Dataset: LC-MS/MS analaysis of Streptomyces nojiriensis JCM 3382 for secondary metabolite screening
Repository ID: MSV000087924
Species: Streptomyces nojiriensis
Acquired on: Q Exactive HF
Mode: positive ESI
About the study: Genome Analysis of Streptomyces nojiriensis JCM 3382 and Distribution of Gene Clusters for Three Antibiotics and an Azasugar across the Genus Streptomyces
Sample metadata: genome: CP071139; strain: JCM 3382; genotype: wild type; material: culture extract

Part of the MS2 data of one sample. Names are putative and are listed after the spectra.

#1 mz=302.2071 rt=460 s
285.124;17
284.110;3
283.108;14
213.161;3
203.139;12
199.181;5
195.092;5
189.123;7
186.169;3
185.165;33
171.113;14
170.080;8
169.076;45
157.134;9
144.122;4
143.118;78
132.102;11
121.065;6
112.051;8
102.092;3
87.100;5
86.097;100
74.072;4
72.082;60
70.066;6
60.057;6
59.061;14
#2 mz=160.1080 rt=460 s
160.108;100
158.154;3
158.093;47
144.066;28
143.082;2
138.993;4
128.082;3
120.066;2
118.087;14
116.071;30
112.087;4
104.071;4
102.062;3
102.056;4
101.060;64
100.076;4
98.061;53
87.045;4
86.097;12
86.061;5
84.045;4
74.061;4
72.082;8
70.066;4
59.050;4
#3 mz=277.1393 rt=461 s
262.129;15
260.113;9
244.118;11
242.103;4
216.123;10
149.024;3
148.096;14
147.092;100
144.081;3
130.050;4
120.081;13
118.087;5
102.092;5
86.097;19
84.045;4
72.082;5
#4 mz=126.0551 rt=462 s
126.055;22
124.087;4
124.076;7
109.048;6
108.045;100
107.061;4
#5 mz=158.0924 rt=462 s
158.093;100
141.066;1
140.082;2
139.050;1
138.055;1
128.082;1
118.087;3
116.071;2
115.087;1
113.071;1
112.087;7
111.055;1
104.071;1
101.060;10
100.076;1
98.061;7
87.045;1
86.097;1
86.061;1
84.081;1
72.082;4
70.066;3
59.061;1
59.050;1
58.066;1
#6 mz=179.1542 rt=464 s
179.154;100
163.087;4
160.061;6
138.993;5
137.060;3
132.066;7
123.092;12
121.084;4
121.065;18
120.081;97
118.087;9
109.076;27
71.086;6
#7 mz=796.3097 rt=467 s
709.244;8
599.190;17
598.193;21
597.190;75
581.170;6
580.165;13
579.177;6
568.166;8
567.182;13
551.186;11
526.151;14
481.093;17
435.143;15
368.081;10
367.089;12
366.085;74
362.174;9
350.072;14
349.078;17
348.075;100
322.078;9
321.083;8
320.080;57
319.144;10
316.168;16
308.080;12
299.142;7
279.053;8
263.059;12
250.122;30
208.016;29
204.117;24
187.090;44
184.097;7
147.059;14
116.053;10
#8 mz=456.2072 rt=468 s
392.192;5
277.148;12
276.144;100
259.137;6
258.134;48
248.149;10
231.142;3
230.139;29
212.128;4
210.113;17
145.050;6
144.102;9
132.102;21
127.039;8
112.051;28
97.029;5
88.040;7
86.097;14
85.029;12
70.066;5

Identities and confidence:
1 (302.2071): Likely formula C14H27N3O4 ([M+H]+, ion C14H28N3O4+).
Peaks: m/z 203.139 C9H19N2O3+ loss of C5H9NO | m/z 199.181 C11H23N2O+ | m/z 189.123 C8H17N2O3+ | m/z 185.165 C10H21N2O+ | m/z 171.113 C8H15N2O2+ | m/z 157.134 C8H17N2O+ | m/z 143.118 C7H15N2O+ | m/z 132.102 C6H14NO2+ | m/z 121.065 C8H9O+ | m/z 112.051 C4H6N3O+ | m/z 86.097 C5H12N+ | m/z 72.082 C4H10N+ | m/z 70.066 C4H8N+ | m/z 59.061 C2H7N2+
2 (160.1080): Likely formula C6H13N3O2 ([M+H]+, ion C6H14N3O2+). (p = 0.92).
Peaks: m/z 160.108 C6H14N3O2+ precursor | m/z 128.082 C5H10N3O+ loss of CH4O | m/z 118.087 C5H12NO2+ loss of CH2N2 | m/z 116.071 C5H10NO2+ loss of CH4N2 | m/z 112.087 C5H10N3+ loss of CH4O2 | m/z 104.071 C4H10NO2+ loss of C2H4N2 | m/z 102.056 C4H8NO2+ loss of C2H6N2 | m/z 101.060 C5H9O2+ loss of CH5N3 | m/z 100.076 C5H10NO+ loss of CH4N2O | m/z 98.061 C5H8NO+ loss of CH6N2O | m/z 87.045 C4H7O2+ loss of C2H7N3 | m/z 86.097 C5H12N+ loss of CH2N2O2 | m/z 86.061 C4H8NO+ loss of C2H6N2O | m/z 84.045 C4H6NO+ loss of C2H8N2O | m/z 74.061 C3H8NO+ loss of C3H6N2O | m/z 72.082 C4H10N+ loss of C2H4N2O2 | m/z 70.066 C4H8N+ loss of C2H6N2O2 | m/z 59.050 C3H7O+
3 (277.1393): Ion formula probably C11H21N2O6+. Likely class: Carboxylic acids and derivatives.
Peaks: m/z 260.113 C11H18NO6+ loss of NH3 | m/z 242.103 C11H16NO5+ loss of H2O + NH3 | m/z 216.123 C10H18NO4+ loss of CH3NO2 | m/z 147.092 C9H11N2+ | m/z 120.081 C8H10N+ | m/z 118.087 C5H12NO2+ | m/z 102.092 C5H12NO+ | m/z 86.097 C5H12N+ | m/z 72.082 C4H10N+
4 (126.0551): Composition C6H8NO2+; not identified further. May be an in-source fragment.
Peaks: m/z 126.055 C6H8NO2+ precursor | m/z 108.045 C6H6NO+ loss of H2O
5 (158.0924): Likely formula C6H11N3O2 ([M+H]+, ion C6H12N3O2+). (p = 0.79).
Peaks: m/z 158.093 C6H12N3O2+ precursor | m/z 141.066 C6H9N2O2+ loss of NH3 | m/z 140.082 C6H10N3O+ loss of H2O | m/z 128.082 C5H10N3O+ loss of CH2O | m/z 118.087 C5H12NO2+ loss of CN2 | m/z 116.071 C5H10NO2+ loss of CH2N2 | m/z 115.087 C5H11N2O+ loss of HNCO | m/z 113.071 C5H9N2O+ loss of CH3NO | m/z 112.087 C5H10N3+ loss of CH2O2 | m/z 111.055 C5H7N2O+ loss of CH5NO | m/z 104.071 C4H10NO2+ loss of C2H2N2 | m/z 101.060 C5H9O2+ loss of CH3N3 | m/z 100.076 C5H10NO+ loss of CH2N2O | m/z 98.061 C5H8NO+ loss of CH4N2O | m/z 87.045 C4H7O2+ loss of C2H5N3 | m/z 86.097 C5H12N+ loss of CN2O2 | m/z 86.061 C4H8NO+ loss of C2H4N2O | m/z 84.081 C5H10N+ loss of CH2N2O2 | m/z 72.082 C4H10N+ loss of C2H2N2O2 | m/z 70.066 C4H8N+ loss of C2H4N2O2 | m/z 59.061 C2H7N2+ loss of C4H5NO2 | m/z 59.050 C3H7O+ loss of C3H5N3O | m/z 58.066 C3H8N+
Structure candidates for C6H11N3O2 [M+H]+, most likely first: 2-(4,5-dioxopentyl)guanidine, NC(N)=NCCCC(=O)C=O (11%) | not listed (89%)
6 (179.1542): Composition C11H19N2+; not identified further.
Peaks: m/z 179.154 C11H19N2+ precursor | m/z 123.092 C7H11N2+ loss of C4H8 | m/z 120.081 C8H10N+ loss of C3H9N | m/z 109.076 C6H9N2+ loss of C5H10 | m/z 71.086 C5H11+
7 (796.3097): Unknown.
8 (456.2072): Likely formula C18H33NO12 ([M+H]+, ion C18H34NO12+). (p = 0.97).
Peaks: m/z 392.192 C17H30NO9+ loss of CH2O2 + H2O | m/z 276.144 C12H22NO6+ | m/z 258.134 C12H20NO5+ | m/z 248.149 C11H22NO5+ | m/z 230.139 C11H20NO4+ | m/z 212.128 C11H18NO3+ | m/z 210.113 C11H16NO3+ | m/z 145.050 C6H9O4+ | m/z 144.102 C7H14NO2+ | m/z 132.102 C6H14NO2+ | m/z 127.039 C6H7O3+ | m/z 97.029 C5H5O2+ | m/z 88.040 C3H6NO2+ | m/z 86.097 C5H12N+ | m/z 85.029 C4H5O2+ | m/z 70.066 C4H8N+
Structure candidates for C18H33NO12 [M+H]+, most likely first: CC(C)CC(NCC1(O)OCC(O)C(OC2OC(CO)C(O)C(O)C2O)C1O)C(=O)O (23%) | CC(C)CC(NCC1(O)OC(CO)C(OC2OC(CO)C(O)C(O)C2O)C1O)C(=O)O (13%) | not listed (64%)
